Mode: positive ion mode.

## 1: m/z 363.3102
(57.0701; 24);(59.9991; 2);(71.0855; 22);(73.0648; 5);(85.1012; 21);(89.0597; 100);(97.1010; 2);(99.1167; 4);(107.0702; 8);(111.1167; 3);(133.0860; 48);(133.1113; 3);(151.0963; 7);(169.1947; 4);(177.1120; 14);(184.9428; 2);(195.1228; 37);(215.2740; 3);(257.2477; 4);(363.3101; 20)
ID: Putatively 3,6,9,12-Tetraoxatetracosan-1-ol (C20H42O5, [M+H]+): CCCCCCCCCCCCOCCOCCOCCOCCO The spectrum does not place double bonds or branches. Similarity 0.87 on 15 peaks. RT = 23.3 min

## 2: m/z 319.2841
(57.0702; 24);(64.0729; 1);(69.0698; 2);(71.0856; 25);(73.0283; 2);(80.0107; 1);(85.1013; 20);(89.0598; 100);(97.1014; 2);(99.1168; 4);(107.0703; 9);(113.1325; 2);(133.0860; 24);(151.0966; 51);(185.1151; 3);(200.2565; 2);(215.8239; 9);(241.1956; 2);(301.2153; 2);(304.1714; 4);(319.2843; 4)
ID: [M+H]+, C18H38O4, CCCCCCCCCCCCOCCOCCOCCO, Triethylene Glycol Monododecyl Ether [level 2] Chain isomers are possible. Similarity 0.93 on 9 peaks. RT = 23.4 min

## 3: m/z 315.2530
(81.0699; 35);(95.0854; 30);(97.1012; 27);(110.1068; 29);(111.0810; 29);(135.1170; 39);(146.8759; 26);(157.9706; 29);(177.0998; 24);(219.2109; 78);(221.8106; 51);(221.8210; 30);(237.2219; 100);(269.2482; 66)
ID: Ion C18H35O4+, likely [M+H]+ of C18H34O4; structure open. Estimated probability 0.95. RT = 23.1 min

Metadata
Listed for the study as a whole: Synechococcus, environmental samples
MS platform: Q Exactive HF
Preparation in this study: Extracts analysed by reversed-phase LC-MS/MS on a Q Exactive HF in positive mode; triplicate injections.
Method: positive mode LC-MS/MS, Q Exactive HF
Material: marine dissolved organic matter
Data set: DOM Interlab-LCMS 2021 - Lab24
Accession: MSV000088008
